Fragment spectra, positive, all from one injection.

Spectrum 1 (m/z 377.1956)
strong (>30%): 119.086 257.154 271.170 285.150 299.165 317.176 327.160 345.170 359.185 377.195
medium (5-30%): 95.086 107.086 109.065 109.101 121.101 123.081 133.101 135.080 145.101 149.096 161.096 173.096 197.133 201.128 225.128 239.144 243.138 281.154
Ion C21H29O6+, likely [M+H]+ of C21H28O6; structure open. (p = 0.85). Observed at 551 s.
Assigned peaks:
95.086 C7H11+
107.086 C8H11+
109.065 C7H9O+
109.101 C8H13+
119.086 C9H11+
149.096 C10H13O+
197.133 C15H17+ (loss of C6H12O6)
201.128 C14H17O+ (loss of C7H12O5)
225.128 C16H17O+ (loss of C5H12O5)
239.144 C17H19O+ (loss of C4H10O5)
243.138 C16H19O2+ (loss of C5H10O4)
257.154 C17H21O2+ (loss of C4H8O4)
271.170 C18H23O2+ (loss of C3H6O4)
281.154 C19H21O2+ (loss of C2H8O4)
285.150 C18H21O3+ (loss of C3H8O3)
299.165 C19H23O3+ (loss of C2H6O3)
317.176 C19H25O4+ (loss of C2H4O2)
327.160 C20H23O4+ (loss of CH6O2)
345.170 C20H25O5+ (loss of CH4O)
359.185 C21H27O5+ (loss of H2O)
377.195 C21H29O6+ (precursor)

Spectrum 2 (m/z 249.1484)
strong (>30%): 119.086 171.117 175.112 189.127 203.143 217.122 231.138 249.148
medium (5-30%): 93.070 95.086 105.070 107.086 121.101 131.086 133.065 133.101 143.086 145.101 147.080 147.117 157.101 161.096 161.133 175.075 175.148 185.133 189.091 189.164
Ion formula C15H21O3+; adduct and structure open. (p = 1.00). Observed at 551 s.
Assigned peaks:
93.070 C7H9+ (loss of C8H12O3)
95.086 C7H11+ (loss of C8H10O3)
105.070 C8H9+ (loss of C7H12O3)
107.086 C8H11+ (loss of C7H10O3)
119.086 C9H11+ (loss of C6H10O3)
131.086 C10H11+ (loss of C5H10O3)
133.065 C9H9O+ (loss of C6H12O2)
143.086 C11H11+ (loss of C4H10O3)
147.080 C10H11O+ (loss of C5H10O2)
147.117 C11H15+ (loss of C4H6O3)
157.101 C12H13+ (loss of C3H8O3)
161.133 C12H17+ (loss of C3H4O3)
171.117 C13H15+ (loss of C2H6O3)
175.075 C11H11O2+ (loss of C4H10O)
175.112 C12H15O+ (loss of C3H6O2)
175.148 C13H19+ (loss of C2H2O3)
185.133 C14H17+ (loss of CH2O2 + H2O)
189.091 C12H13O2+ (loss of C3H8O)
189.127 C13H17O+ (loss of C2H4O2)
203.143 C14H19O+ (loss of CH2O2)
217.122 C14H17O2+ (loss of CH4O)
231.138 C15H19O2+ (loss of H2O)
249.148 C15H21O3+ (precursor)

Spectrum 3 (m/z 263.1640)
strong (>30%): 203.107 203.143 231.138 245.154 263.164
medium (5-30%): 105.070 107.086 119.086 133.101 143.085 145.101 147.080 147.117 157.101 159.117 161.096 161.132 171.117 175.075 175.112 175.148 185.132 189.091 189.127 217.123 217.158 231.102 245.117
Ion formula C16H23O3+; adduct and structure open. (p = 1.00). Observed at 552 s.
Assigned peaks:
105.070 C8H9+ (loss of C8H14O3)
107.086 C8H11+ (loss of C8H12O3)
119.086 C9H11+ (loss of C7H12O3)
143.085 C11H11+ (loss of C5H12O3)
147.080 C10H11O+ (loss of C6H12O2)
147.117 C11H15+ (loss of C5H8O3)
157.101 C12H13+ (loss of C4H10O3)
161.132 C12H17+ (loss of C4H6O3)
171.117 C13H15+ (loss of C3H8O3)
175.075 C11H11O2+ (loss of C5H12O)
175.112 C12H15O+ (loss of C4H8O2)
175.148 C13H19+ (loss of C3H4O3)
185.132 C14H17+ (loss of C2H6O3)
189.091 C12H13O2+ (loss of C4H10O)
189.127 C13H17O+ (loss of C3H6O2)
203.107 C13H15O2+ (loss of C3H8O)
203.143 C14H19O+ (loss of C2H4O2)
217.123 C14H17O2+ (loss of C2H6O)
217.158 C15H21O+ (loss of CH2O2)
231.138 C15H19O2+ (loss of CH4O)
245.154 C16H21O2+ (loss of H2O)
263.164 C16H23O3+ (precursor)

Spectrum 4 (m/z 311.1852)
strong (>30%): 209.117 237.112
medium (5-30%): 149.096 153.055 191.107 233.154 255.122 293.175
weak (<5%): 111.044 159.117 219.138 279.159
Tentative composition C17H27O5+. (p = 0.83). Observed at 552 s.
Assigned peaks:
111.044 C6H7O2+
149.096 C10H13O+ (loss of C7H14O4)
153.055 C8H9O3+ (loss of C9H18O2)
191.107 C12H15O2+ (loss of C5H12O3)
209.117 C12H17O3+ (loss of C5H10O2)
219.138 C14H19O2+ (loss of C3H8O3)
233.154 C15H21O2+ (loss of C2H6O3)
237.112 C13H17O4+ (loss of C4H10O)
255.122 C13H19O5+ (loss of C4H8)
279.159 C16H23O4+ (loss of CH4O)
293.175 C17H25O4+ (loss of H2O)

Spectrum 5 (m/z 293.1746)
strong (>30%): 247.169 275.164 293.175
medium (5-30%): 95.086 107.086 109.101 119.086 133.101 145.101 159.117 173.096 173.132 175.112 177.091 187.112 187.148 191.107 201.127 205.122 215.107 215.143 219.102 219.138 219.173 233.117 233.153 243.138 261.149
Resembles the [M+H]+ spectrum of parthenolide (C=C1C(=O)OC2C1CCC(C)=CCCC1(C)OC21, m/z 249.1485); the precursor differs by +C2H4O. (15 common, 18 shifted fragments) So [M+H]+ of C17H24O4. The formula is firmer than the structure. Observed at 553 s.
Assigned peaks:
95.086 C7H11+ (loss of C10H14O4)
107.086 C8H11+ (loss of C9H14O4)
109.101 C8H13+ (loss of C9H12O4)
119.086 C9H11+ (loss of C8H14O4)
175.112 C12H15O+ (loss of C5H10O3)
177.091 C11H13O2+ (loss of C6H12O2)
187.112 C13H15O+ (loss of C4H10O3)
187.148 C14H19+ (loss of C3H6O4)
191.107 C12H15O2+ (loss of C5H10O2)
201.127 C14H17O+ (loss of C3H8O3)
205.122 C13H17O2+ (loss of C4H8O2)
215.107 C14H15O2+ (loss of C3H10O2)
215.143 C15H19O+ (loss of C2H6O3)
219.102 C13H15O3+ (loss of C4H10O)
219.138 C14H19O2+ (loss of C3H6O2)
233.117 C14H17O3+ (loss of C3H8O)
233.153 C15H21O2+ (loss of C2H4O2)
247.169 C16H23O2+ (loss of CH2O2)
275.164 C17H23O3+ (loss of H2O)
293.175 C17H25O4+ (precursor)

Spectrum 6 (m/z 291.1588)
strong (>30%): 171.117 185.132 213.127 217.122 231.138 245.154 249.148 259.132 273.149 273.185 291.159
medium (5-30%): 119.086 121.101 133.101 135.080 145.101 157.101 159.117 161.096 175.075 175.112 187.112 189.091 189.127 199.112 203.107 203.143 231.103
Ion formula C17H23O4+; adduct and structure open. (p = 0.99). Observed at 554 s.
Assigned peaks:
119.086 C9H11+ (loss of C8H12O4)
157.101 C12H13+ (loss of C5H10O4)
171.117 C13H15+ (loss of C4H8O4)
175.075 C11H11O2+ (loss of C6H12O2)
175.112 C12H15O+ (loss of C5H8O3)
185.132 C14H17+ (loss of C3H6O4)
187.112 C13H15O+ (loss of C4H8O3)
189.091 C12H13O2+ (loss of C5H10O2)
189.127 C13H17O+ (loss of C4H6O3)
199.112 C14H15O+ (loss of C3H8O3)
203.107 C13H15O2+ (loss of C4H8O2)
203.143 C14H19O+ (loss of C3H4O3)
213.127 C15H17O+ (loss of C2H6O3)
217.122 C14H17O2+ (loss of C3H6O2)
231.103 C14H15O3+ (loss of C3H8O)
231.138 C15H19O2+ (loss of C2H4O2)
245.154 C16H21O2+ (loss of CH2O2)
249.148 C15H21O3+ (loss of C2H2O)
259.132 C16H19O3+ (loss of CH4O)
273.149 C17H21O3+ (loss of H2O)
291.159 C17H23O4+ (precursor)

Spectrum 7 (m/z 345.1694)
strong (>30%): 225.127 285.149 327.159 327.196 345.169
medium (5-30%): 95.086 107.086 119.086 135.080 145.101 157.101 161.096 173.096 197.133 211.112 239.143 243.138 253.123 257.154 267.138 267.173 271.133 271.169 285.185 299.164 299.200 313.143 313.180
Ion formula C20H25O5+; adduct and structure open. (p = 1.00). Observed at 555 s.
Assigned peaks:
95.086 C7H11+
107.086 C8H11+
119.086 C9H11+
157.101 C12H13+ (loss of C8H12O5)
197.133 C15H17+ (loss of C5H8O5)
211.112 C15H15O+ (loss of C5H10O4)
225.127 C16H17O+ (loss of C4H8O4)
239.143 C17H19O+ (loss of C3H6O4)
243.138 C16H19O2+ (loss of C4H6O3)
253.123 C17H17O2+ (loss of C3H8O3)
257.154 C17H21O2+ (loss of C3H4O3)
267.138 C18H19O2+ (loss of C2H6O3)
271.133 C17H19O3+ (loss of C3H6O2)
271.169 C18H23O2+ (loss of C2H2O3)
285.149 C18H21O3+ (loss of C2H4O2)
299.164 C19H23O3+ (loss of CH2O2)
313.143 C19H21O4+ (loss of CH4O)
327.159 C20H23O4+ (loss of H2O)
345.169 C20H25O5+ (precursor)

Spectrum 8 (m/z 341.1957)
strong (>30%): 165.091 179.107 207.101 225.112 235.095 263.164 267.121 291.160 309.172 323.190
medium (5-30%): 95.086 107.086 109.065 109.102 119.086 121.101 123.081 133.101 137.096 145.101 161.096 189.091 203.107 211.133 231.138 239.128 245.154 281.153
Ion C18H29O6+, likely [M+H]+ of C18H28O6; structure open. (p = 0.90). Observed at 556 s.
Assigned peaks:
95.086 C7H11+
107.086 C8H11+
109.065 C7H9O+
109.102 C8H13+
119.086 C9H11+
137.096 C9H13O+
165.091 C10H13O2+ (loss of C8H16O4)
179.107 C11H15O2+ (loss of C7H14O4)
207.101 C12H15O3+ (loss of C6H14O3)
211.133 C12H19O3+ (loss of C6H10O3)
225.112 C12H17O4+ (loss of C6H12O2)
231.138 C15H19O2+ (loss of C3H10O4)
239.128 C13H19O4+ (loss of C5H10O2)
245.154 C16H21O2+ (loss of C2H8O4)
263.164 C16H23O3+ (loss of C2H6O3)
291.160 C17H23O4+ (loss of CH6O2)

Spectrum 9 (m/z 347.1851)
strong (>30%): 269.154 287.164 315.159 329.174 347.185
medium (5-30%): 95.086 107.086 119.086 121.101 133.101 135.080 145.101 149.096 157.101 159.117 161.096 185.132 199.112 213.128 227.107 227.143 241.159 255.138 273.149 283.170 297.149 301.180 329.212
Ion formula C20H27O5+; adduct and structure open. (p = 1.00). Observed at 556 s.
Assigned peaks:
95.086 C7H11+
107.086 C8H11+
119.086 C9H11+
149.096 C10H13O+ (loss of C10H14O4)
157.101 C12H13+ (loss of C8H14O5)
185.132 C14H17+ (loss of C6H10O5)
199.112 C14H15O+ (loss of C6H12O4)
213.128 C15H17O+ (loss of C5H10O4)
227.107 C15H15O2+ (loss of C5H12O3)
227.143 C16H19O+ (loss of C4H8O4)
241.159 C17H21O+ (loss of C3H6O4)
255.138 C17H19O2+ (loss of C3H8O3)
269.154 C18H21O2+ (loss of C2H6O3)
273.149 C17H21O3+ (loss of C3H6O2)
283.170 C19H23O2+ (loss of CH2O2 + H2O)
287.164 C18H23O3+ (loss of C2H4O2)
297.149 C19H21O3+ (loss of CH6O2)
301.180 C19H25O3+ (loss of CH2O2)
315.159 C19H23O4+ (loss of CH4O)
329.174 C20H25O4+ (loss of H2O)
347.185 C20H27O5+ (precursor)

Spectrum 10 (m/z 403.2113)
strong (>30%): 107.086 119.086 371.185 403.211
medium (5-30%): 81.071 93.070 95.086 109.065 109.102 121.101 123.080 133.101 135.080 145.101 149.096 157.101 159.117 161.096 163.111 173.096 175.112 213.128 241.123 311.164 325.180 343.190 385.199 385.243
Ion formula C23H31O6+; adduct and structure open. (p = 1.00). Observed at 558 s.
Assigned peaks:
81.071 C6H9+
93.070 C7H9+
95.086 C7H11+
107.086 C8H11+
109.065 C7H9O+
109.102 C8H13+
119.086 C9H11+
149.096 C10H13O+
157.101 C12H13+
163.111 C11H15O+
175.112 C12H15O+
213.128 C15H17O+ (loss of C8H14O5)
241.123 C16H17O2+ (loss of C7H14O4)
311.164 C20H23O3+ (loss of C3H8O3)
325.180 C21H25O3+ (loss of C2H6O3)
343.190 C21H27O4+ (loss of C2H4O2)
371.185 C22H27O5+ (loss of CH4O)
403.211 C23H31O6+ (precursor)

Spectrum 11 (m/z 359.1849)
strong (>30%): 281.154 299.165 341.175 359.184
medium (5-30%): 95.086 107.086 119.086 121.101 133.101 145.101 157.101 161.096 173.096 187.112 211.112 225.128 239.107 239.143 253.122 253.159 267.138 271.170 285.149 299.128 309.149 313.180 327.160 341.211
Ion formula C21H27O5+; adduct and structure open. (p = 1.00). Observed at 558 s.
Assigned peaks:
95.086 C7H11+
107.086 C8H11+
119.086 C9H11+
157.101 C12H13+
187.112 C13H15O+ (loss of C8H12O4)
211.112 C15H15O+ (loss of C6H12O4)
225.128 C16H17O+ (loss of C5H10O4)
239.107 C16H15O2+ (loss of C5H12O3)
239.143 C17H19O+ (loss of C4H8O4)
253.122 C17H17O2+ (loss of C4H10O3)
253.159 C18H21O+ (loss of C3H6O4)
267.138 C18H19O2+ (loss of C3H8O3)
271.170 C18H23O2+ (loss of C3H4O3)
281.154 C19H21O2+ (loss of C2H6O3)
285.149 C18H21O3+ (loss of C3H6O2)
299.128 C18H19O4+ (loss of C3H8O)
299.165 C19H23O3+ (loss of C2H4O2)
309.149 C20H21O3+ (loss of CH6O2)
313.180 C20H25O3+ (loss of CH2O2)
327.160 C20H23O4+ (loss of CH4O)
341.175 C21H25O4+ (loss of H2O)
359.184 C21H27O5+ (precursor)

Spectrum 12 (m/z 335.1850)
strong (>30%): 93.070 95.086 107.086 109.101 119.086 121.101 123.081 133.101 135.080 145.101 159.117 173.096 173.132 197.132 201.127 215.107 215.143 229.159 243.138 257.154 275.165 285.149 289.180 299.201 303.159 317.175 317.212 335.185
Ion formula C19H27O5+; adduct and structure open. (p = 1.00). Observed at 558 s.
Assigned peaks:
93.070 C7H9+
95.086 C7H11+
107.086 C8H11+
109.101 C8H13+
119.086 C9H11+
173.132 C13H17+ (loss of C6H10O5)
197.132 C15H17+ (loss of C4H10O5)
201.127 C14H17O+ (loss of C5H10O4)
215.107 C14H15O2+ (loss of C5H12O3)
215.143 C15H19O+ (loss of C4H8O4)
229.159 C16H21O+ (loss of C3H6O4)
243.138 C16H19O2+ (loss of C3H8O3)
257.154 C17H21O2+ (loss of C2H6O3)
275.165 C17H23O3+ (loss of C2H4O2)
285.149 C18H21O3+ (loss of CH6O2)
289.180 C18H25O3+ (loss of CH2O2)
303.159 C18H23O4+ (loss of CH4O)
317.175 C19H25O4+ (loss of H2O)
335.185 C19H27O5+ (precursor)

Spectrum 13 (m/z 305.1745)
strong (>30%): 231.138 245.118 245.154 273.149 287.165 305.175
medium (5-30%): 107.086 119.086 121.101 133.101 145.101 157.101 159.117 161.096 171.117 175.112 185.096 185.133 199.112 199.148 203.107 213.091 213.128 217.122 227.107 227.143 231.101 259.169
Ion formula C18H25O4+; adduct and structure open. (p = 1.00). Observed at 559 s.
Assigned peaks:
107.086 C8H11+ (loss of C10H14O4)
119.086 C9H11+ (loss of C9H14O4)
157.101 C12H13+ (loss of C6H12O4)
171.117 C13H15+ (loss of C5H10O4)
175.112 C12H15O+ (loss of C6H10O3)
185.096 C13H13O+ (loss of C5H12O3)
185.133 C14H17+ (loss of C4H8O4)
199.112 C14H15O+ (loss of C4H10O3)
199.148 C15H19+ (loss of C3H6O4)
203.107 C13H15O2+ (loss of C5H10O2)
213.128 C15H17O+ (loss of C3H8O3)
217.122 C14H17O2+ (loss of C4H8O2)
227.107 C15H15O2+ (loss of C3H10O2)
227.143 C16H19O+ (loss of C2H6O3)
231.101 C14H15O3+ (loss of C4H10O)
231.138 C15H19O2+ (loss of C3H6O2)
245.118 C15H17O3+ (loss of C3H8O)
245.154 C16H21O2+ (loss of C2H4O2)
259.169 C17H23O2+ (loss of CH2O2)
273.149 C17H21O3+ (loss of CH4O)
287.165 C18H23O3+ (loss of H2O)
305.175 C18H25O4+ (precursor)

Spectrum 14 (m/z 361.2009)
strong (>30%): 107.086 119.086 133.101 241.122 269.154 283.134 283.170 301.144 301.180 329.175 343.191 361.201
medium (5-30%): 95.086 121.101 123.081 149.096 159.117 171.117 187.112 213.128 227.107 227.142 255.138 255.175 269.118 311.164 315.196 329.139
Ion formula C21H29O5+; adduct and structure open. (p = 1.00). Observed at 561 s.
Assigned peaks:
95.086 C7H11+
107.086 C8H11+
119.086 C9H11+
149.096 C10H13O+
171.117 C13H15+ (loss of C8H14O5)
187.112 C13H15O+ (loss of C8H14O4)
213.128 C15H17O+ (loss of C6H12O4)
227.107 C15H15O2+ (loss of C6H14O3)
241.122 C16H17O2+ (loss of C5H12O3)
255.138 C17H19O2+ (loss of C4H10O3)
255.175 C18H23O+ (loss of C3H6O4)
269.154 C18H21O2+ (loss of C3H8O3)
283.134 C18H19O3+ (loss of C3H10O2)
283.170 C19H23O2+ (loss of C2H6O3)
301.144 C18H21O4+ (loss of C3H8O)
301.180 C19H25O3+ (loss of C2H4O2)
311.164 C20H23O3+ (loss of CH6O2)
315.196 C20H27O3+ (loss of CH2O2)
329.175 C20H25O4+ (loss of CH4O)
343.191 C21H27O4+ (loss of H2O)
361.201 C21H29O5+ (precursor)

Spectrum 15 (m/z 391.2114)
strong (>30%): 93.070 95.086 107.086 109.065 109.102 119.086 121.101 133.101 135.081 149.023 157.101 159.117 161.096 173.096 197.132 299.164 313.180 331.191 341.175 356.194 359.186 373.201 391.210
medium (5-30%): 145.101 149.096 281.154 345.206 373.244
Ion formula C22H31O6+; adduct and structure open. (p = 1.00). Observed at 561 s.
Assigned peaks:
93.070 C7H9+
95.086 C7H11+
107.086 C8H11+
109.065 C7H9O+
109.102 C8H13+
119.086 C9H11+
149.023 C8H5O3+
149.096 C10H13O+
157.101 C12H13+
197.132 C15H17+ (loss of C7H14O6)
281.154 C19H21O2+ (loss of C3H10O4)
299.164 C19H23O3+ (loss of C3H8O3)
313.180 C20H25O3+ (loss of C2H6O3)
331.191 C20H27O4+ (loss of C2H4O2)
341.175 C21H25O4+ (loss of CH6O2)
345.206 C21H29O4+ (loss of CH2O2)
359.186 C21H27O5+ (loss of CH4O)
373.201 C22H29O5+ (loss of H2O)
391.210 C22H31O6+ (precursor)

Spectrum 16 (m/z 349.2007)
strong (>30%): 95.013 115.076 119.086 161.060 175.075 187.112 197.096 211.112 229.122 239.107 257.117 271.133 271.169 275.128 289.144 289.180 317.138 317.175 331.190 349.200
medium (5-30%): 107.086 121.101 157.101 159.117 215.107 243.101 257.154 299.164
Ion formula C20H29O5+; adduct and structure open. (p = 1.00). Observed at 562 s.
Assigned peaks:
95.013 C5H3O2+
107.086 C8H11+
115.076 C6H11O2+
119.086 C9H11+
157.101 C12H13+ (loss of C8H16O5)
161.060 C10H9O2+ (loss of C10H20O3)
175.075 C11H11O2+ (loss of C9H18O3)
187.112 C13H15O+ (loss of C7H14O4)
215.107 C14H15O2+ (loss of C6H14O3)
229.122 C15H17O2+ (loss of C5H12O3)
257.154 C17H21O2+ (loss of C3H8O3)
271.133 C17H19O3+ (loss of C3H10O2)
271.169 C18H23O2+ (loss of C2H6O3)
275.128 C16H19O4+ (loss of C4H10O)
289.144 C17H21O4+ (loss of C3H8O)
289.180 C18H25O3+ (loss of C2H4O2)
299.164 C19H23O3+ (loss of CH6O2)
317.175 C19H25O4+ (loss of CH4O)
331.190 C20H27O4+ (loss of H2O)
349.200 C20H29O5+ (precursor)

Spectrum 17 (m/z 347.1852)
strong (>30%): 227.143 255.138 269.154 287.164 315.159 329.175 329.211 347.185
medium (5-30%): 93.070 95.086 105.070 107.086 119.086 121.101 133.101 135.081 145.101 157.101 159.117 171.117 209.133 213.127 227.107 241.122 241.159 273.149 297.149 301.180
Ion formula C20H27O5+; adduct and structure open. (p = 1.00). Observed at 562 s.
Assigned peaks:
93.070 C7H9+
95.086 C7H11+
105.070 C8H9+
107.086 C8H11+
119.086 C9H11+
157.101 C12H13+ (loss of C8H14O5)
171.117 C13H15+ (loss of C7H12O5)
209.133 C16H17+ (loss of C4H10O5)
213.127 C15H17O+ (loss of C5H10O4)
227.107 C15H15O2+ (loss of C5H12O3)
227.143 C16H19O+ (loss of C4H8O4)
241.122 C16H17O2+ (loss of C4H10O3)
241.159 C17H21O+ (loss of C3H6O4)
255.138 C17H19O2+ (loss of C3H8O3)
269.154 C18H21O2+ (loss of C2H6O3)
273.149 C17H21O3+ (loss of C3H6O2)
287.164 C18H23O3+ (loss of C2H4O2)
297.149 C19H21O3+ (loss of CH6O2)
301.180 C19H25O3+ (loss of CH2O2)
315.159 C19H23O4+ (loss of CH4O)
329.175 C20H25O4+ (loss of H2O)
347.185 C20H27O5+ (precursor)

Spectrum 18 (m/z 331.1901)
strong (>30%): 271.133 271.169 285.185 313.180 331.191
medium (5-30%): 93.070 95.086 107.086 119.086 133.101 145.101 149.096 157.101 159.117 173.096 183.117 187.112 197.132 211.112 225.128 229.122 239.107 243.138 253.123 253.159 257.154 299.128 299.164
Ion formula C20H27O4+; adduct and structure open. (p = 1.00). Observed at 563 s.
Assigned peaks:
93.070 C7H9+
95.086 C7H11+
107.086 C8H11+
119.086 C9H11+
149.096 C10H13O+ (loss of C10H14O3)
157.101 C12H13+ (loss of C8H14O4)
183.117 C14H15+ (loss of C6H12O4)
187.112 C13H15O+ (loss of C7H12O3)
197.132 C15H17+ (loss of C5H10O4)
211.112 C15H15O+ (loss of C5H12O3)
225.128 C16H17O+ (loss of C4H10O3)
229.122 C15H17O2+ (loss of C5H10O2)
243.138 C16H19O2+ (loss of C4H8O2)
253.123 C17H17O2+ (loss of C3H10O2)
253.159 C18H21O+ (loss of C2H6O3)
257.154 C17H21O2+ (loss of C3H6O2)
271.133 C17H19O3+ (loss of C3H8O)
271.169 C18H23O2+ (loss of C2H4O2)
285.185 C19H25O2+ (loss of CH2O2)
299.164 C19H23O3+ (loss of CH4O)
313.180 C20H25O3+ (loss of H2O)
331.191 C20H27O4+ (precursor)

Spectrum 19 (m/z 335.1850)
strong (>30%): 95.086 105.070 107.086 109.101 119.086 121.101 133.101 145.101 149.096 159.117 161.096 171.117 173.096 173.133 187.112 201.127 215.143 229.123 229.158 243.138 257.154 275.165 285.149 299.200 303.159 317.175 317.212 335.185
Ion formula C19H27O5+; adduct and structure open. (p = 1.00). Observed at 565 s.
Assigned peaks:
95.086 C7H11+
105.070 C8H9+
107.086 C8H11+
109.101 C8H13+
119.086 C9H11+
149.096 C10H13O+ (loss of C9H14O4)
171.117 C13H15+ (loss of C6H12O5)
173.133 C13H17+ (loss of C6H10O5)
187.112 C13H15O+ (loss of C6H12O4)
201.127 C14H17O+ (loss of C5H10O4)
215.143 C15H19O+ (loss of C4H8O4)
229.123 C15H17O2+ (loss of C4H10O3)
229.158 C16H21O+ (loss of C3H6O4)
243.138 C16H19O2+ (loss of C3H8O3)
257.154 C17H21O2+ (loss of C2H6O3)
275.165 C17H23O3+ (loss of C2H4O2)
285.149 C18H21O3+ (loss of CH6O2)
303.159 C18H23O4+ (loss of CH4O)
317.175 C19H25O4+ (loss of H2O)
335.185 C19H27O5+ (precursor)

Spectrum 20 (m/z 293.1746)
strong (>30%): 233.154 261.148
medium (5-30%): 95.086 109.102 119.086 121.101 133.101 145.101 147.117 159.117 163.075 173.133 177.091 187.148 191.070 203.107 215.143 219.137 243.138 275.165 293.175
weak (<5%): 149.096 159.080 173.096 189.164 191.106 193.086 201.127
Ion formula C17H25O4+; adduct and structure open. (p = 1.00). Observed at 566 s.
Assigned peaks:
95.086 C7H11+ (loss of C10H14O4)
109.102 C8H13+ (loss of C9H12O4)
119.086 C9H11+ (loss of C8H14O4)
147.117 C11H15+ (loss of C6H10O4)
149.096 C10H13O+ (loss of C7H12O3)
159.080 C11H11O+ (loss of C6H14O3)
163.075 C10H11O2+ (loss of C7H14O2)
173.133 C13H17+ (loss of C4H8O4)
177.091 C11H13O2+ (loss of C6H12O2)
187.148 C14H19+ (loss of C3H6O4)
189.164 C14H21+ (loss of C3H4O4)
191.070 C11H11O3+ (loss of C6H14O)
191.106 C12H15O2+ (loss of C5H10O2)
193.086 C11H13O3+ (loss of C6H12O)
201.127 C14H17O+ (loss of C3H8O3)
203.107 C13H15O2+ (loss of C4H10O2)
215.143 C15H19O+ (loss of C2H6O3)
219.137 C14H19O2+ (loss of C3H6O2)
233.154 C15H21O2+ (loss of C2H4O2)
243.138 C16H19O2+ (loss of CH6O2)
261.148 C16H21O3+ (loss of CH4O)
275.165 C17H23O3+ (loss of H2O)
293.175 C17H25O4+ (precursor)

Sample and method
Source given for the study: environmental samples
Instrument: Q Exactive
Preparation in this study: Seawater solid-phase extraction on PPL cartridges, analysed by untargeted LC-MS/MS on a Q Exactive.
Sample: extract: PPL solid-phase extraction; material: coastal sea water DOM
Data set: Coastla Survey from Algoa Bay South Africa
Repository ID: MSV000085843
